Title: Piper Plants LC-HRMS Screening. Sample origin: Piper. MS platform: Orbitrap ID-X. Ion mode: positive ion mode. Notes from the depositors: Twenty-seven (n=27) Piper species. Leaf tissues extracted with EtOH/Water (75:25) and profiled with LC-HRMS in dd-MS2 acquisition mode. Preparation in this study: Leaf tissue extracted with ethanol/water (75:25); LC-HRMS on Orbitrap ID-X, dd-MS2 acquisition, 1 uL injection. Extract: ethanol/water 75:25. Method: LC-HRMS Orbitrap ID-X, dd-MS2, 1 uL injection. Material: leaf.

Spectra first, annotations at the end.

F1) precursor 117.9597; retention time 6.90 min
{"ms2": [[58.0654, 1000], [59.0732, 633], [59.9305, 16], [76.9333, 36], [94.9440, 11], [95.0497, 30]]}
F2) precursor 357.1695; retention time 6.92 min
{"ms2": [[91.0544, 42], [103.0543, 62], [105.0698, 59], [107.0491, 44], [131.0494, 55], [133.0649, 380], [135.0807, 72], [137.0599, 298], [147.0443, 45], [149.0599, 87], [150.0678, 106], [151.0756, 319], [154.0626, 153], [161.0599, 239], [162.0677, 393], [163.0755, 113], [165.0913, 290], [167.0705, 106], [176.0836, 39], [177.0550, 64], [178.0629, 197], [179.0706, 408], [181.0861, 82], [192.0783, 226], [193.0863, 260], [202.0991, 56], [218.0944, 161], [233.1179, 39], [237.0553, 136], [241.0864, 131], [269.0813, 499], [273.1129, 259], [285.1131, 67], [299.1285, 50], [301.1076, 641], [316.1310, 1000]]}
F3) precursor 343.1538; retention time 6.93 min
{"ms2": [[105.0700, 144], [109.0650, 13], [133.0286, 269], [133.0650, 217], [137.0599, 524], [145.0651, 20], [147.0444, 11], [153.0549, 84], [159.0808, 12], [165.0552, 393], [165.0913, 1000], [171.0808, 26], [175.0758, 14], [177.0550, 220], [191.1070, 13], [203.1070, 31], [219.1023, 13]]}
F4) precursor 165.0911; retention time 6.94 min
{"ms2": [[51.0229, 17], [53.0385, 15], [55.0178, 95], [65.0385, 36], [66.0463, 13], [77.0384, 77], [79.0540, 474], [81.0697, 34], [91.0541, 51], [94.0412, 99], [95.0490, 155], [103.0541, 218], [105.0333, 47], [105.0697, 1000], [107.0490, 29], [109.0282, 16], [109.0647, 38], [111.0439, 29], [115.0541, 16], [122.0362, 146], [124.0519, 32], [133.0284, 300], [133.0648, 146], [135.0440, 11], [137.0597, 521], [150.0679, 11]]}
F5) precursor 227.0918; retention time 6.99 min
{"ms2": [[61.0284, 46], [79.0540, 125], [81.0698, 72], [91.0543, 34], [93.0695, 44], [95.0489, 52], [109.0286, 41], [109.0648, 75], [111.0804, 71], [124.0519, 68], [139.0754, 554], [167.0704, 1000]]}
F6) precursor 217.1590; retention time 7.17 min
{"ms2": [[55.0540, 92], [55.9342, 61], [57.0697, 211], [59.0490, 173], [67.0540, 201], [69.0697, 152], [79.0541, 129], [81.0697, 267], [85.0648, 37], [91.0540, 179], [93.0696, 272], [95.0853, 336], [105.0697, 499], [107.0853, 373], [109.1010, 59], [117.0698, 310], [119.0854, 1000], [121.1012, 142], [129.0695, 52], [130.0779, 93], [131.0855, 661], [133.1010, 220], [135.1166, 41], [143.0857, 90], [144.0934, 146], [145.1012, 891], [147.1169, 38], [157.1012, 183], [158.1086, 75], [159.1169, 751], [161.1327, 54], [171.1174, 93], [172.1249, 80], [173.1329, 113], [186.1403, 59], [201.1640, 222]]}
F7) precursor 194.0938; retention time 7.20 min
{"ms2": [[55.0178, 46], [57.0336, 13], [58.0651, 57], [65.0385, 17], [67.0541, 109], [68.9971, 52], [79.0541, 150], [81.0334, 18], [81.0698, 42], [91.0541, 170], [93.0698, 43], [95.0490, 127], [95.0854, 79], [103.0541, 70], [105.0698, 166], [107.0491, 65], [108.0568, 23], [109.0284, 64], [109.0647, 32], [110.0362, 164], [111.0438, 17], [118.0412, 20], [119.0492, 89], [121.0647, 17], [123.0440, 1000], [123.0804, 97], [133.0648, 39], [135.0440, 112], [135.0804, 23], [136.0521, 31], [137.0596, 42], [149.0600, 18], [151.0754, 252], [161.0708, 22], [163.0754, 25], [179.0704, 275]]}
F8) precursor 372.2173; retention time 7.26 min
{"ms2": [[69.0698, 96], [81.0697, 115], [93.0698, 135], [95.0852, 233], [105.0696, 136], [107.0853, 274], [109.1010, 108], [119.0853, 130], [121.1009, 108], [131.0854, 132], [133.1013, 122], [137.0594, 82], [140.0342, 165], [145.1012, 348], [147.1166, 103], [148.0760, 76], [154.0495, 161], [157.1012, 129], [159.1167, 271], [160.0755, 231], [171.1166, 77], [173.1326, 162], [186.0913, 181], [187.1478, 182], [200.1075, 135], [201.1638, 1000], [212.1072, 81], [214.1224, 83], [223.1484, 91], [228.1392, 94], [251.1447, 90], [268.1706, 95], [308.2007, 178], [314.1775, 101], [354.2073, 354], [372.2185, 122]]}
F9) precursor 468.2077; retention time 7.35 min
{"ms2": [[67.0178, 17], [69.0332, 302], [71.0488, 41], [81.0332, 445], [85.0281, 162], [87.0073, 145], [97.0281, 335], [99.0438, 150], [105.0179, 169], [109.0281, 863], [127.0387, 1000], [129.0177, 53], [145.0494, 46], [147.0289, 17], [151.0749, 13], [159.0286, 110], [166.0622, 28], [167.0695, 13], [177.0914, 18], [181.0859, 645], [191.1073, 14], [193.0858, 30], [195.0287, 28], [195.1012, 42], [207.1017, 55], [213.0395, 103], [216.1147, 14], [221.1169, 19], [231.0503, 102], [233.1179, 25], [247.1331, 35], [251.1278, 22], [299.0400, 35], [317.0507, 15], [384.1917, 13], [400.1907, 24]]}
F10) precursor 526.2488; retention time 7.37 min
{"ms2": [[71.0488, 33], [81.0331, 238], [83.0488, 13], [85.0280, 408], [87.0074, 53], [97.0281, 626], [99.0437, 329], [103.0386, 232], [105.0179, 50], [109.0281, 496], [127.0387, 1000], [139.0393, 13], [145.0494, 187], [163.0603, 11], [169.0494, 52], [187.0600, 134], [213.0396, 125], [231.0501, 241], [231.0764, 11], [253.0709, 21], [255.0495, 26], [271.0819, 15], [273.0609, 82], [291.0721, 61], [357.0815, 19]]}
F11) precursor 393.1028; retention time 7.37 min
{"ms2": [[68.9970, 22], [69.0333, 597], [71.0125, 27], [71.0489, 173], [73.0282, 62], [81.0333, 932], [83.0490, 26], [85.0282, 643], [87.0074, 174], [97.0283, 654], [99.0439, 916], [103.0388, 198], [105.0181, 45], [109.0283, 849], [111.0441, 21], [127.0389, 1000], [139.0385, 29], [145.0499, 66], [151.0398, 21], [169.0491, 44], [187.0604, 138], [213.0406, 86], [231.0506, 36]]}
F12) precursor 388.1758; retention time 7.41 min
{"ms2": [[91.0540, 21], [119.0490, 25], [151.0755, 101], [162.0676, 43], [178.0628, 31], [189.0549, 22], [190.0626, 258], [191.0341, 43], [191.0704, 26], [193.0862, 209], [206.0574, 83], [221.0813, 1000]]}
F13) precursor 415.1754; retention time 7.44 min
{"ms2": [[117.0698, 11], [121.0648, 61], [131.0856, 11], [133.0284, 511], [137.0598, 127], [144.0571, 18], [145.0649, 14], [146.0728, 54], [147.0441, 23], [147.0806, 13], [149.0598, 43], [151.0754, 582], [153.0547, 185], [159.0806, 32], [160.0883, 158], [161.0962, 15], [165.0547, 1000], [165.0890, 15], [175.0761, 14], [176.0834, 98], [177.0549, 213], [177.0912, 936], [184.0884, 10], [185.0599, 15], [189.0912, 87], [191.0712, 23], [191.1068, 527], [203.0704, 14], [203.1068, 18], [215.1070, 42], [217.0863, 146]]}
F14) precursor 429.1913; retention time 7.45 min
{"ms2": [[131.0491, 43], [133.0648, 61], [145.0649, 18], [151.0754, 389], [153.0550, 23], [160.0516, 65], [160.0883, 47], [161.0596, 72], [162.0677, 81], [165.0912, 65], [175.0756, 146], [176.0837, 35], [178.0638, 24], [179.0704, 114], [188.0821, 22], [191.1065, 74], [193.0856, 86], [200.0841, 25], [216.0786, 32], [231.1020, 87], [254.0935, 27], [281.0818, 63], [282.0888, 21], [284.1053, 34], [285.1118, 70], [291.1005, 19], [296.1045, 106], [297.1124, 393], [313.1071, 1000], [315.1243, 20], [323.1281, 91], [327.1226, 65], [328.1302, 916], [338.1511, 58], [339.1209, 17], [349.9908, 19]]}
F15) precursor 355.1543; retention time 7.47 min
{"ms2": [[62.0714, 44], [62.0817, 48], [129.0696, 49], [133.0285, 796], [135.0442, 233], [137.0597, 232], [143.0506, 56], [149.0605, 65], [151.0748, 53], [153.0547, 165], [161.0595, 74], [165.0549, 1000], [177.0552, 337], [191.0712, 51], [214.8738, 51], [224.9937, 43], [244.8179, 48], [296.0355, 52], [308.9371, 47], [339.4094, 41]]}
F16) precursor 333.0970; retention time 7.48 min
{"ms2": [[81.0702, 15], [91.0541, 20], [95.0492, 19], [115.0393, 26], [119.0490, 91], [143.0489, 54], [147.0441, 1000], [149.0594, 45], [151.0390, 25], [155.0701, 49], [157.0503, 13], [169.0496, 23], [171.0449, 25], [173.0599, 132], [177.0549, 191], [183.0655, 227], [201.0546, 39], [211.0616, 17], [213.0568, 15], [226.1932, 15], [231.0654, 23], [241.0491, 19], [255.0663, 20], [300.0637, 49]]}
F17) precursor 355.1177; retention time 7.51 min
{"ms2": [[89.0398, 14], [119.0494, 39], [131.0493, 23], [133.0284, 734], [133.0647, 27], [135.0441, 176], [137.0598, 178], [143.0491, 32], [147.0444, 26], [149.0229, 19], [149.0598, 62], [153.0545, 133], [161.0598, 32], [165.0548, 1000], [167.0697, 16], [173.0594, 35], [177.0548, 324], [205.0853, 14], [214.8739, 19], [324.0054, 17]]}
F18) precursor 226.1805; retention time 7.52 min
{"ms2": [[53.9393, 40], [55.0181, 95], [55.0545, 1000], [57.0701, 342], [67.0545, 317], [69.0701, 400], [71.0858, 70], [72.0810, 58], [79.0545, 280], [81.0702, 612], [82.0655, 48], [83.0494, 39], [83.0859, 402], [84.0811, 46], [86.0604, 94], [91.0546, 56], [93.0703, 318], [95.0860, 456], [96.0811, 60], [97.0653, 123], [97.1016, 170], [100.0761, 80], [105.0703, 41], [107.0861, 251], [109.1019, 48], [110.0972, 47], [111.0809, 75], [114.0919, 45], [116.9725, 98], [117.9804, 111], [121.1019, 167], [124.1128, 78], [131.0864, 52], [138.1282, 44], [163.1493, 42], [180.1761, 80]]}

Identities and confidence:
F1 (117.9597): Unassigned.
F2 (357.1695): The ion is C21H25O5+.
F3 (343.1538): The ion is C20H23O5+. Estimated probability 0.99.
F4 (165.0911): The ion is C10H13O2+. Class: Phenols. Estimated probability 1.00. May be an in-source fragment of F2.
F5 (227.0918): C11H15O5+; most likely C11H14O5 as [M+H]+. No structure assigned.
Ranked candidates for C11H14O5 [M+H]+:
  Papyracillic acid A, C=C1C(C)C(C)(O)OC12OC(=O)C=C2OC (0.06)
  Chlamydosporol, COc1cc(=O)oc2c1COC(C)(O)C2C (0.06)
  COc1c2c(oc(=O)c1C)CC(CO)OC2 (in silico) (0.03)
  not listed (0.85)
F6 (217.1590): The ion is C15H21O+.
F7 (194.0938): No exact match. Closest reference: alpha-Asarone, CC=Cc1cc(OC)c(OC)cc1OC ([M]+ 208.1094), shifted by -14.0157 (-CH2). That gives C11H14O3+. The link is tentative.
F8 (372.2173): The ion is C22H30NO4+.
F9 (468.2077): C19H34NO12+; most likely C19H30O12 as [M+NH4]+. No structure assigned. Estimated probability 0.96.
F10 (526.2488): C22H40NO13+; most likely C22H36O13 as [M+NH4]+. No structure assigned.
F11 (393.1028): The ion is C15H21O12+. Estimated probability 0.98.
F12 (388.1758): Assigned ions: 221.0813 C12H13O4+, 193.0862 C11H13O3+, 151.0755 C9H11O2+. Level 3: related to the [M+H]+ ion of n-feruloyl-3-methoxytyramine, COc1cc(C=CC(O)=NCCc2ccc(O)c(OC)c2)ccc1O, with +C2H4O (+44.0262 Da). Ion C21H26NO6+, neutral C21H25NO6. The scaffold is a hypothesis.
F13 (415.1754): Assigned ions: 177.0912 C11H13O2+, 165.0547 C9H9O3+. The ion is C23H27O7+. Estimated probability 0.97.
F14 (429.1913): Fragment formulas: 313.1071 C18H17O5+, 297.1124 C18H17O4+, 151.0754 C9H11O2+. Tentative composition C24H29O7+. Estimated probability 0.90.
F15 (355.1543): Main product ions: 165.0549 C9H9O3+, 133.0285 C8H5O2+. The ion is C21H23O5+. Estimated probability 0.99.
F16 (333.0970): The ion is C17H17O7+.
F17 (355.1177): Fragment formulas: 177.0548 C10H9O3+, 165.0548 C9H9O3+, 137.0598 C8H9O2+, 133.0284 C8H5O2+. C20H19O6+; most likely C20H18O6 as [M+H]+. No structure assigned. Estimated probability 0.71.
F18 (226.1805): The ion is C13H24NO2+. Estimated probability 1.00.
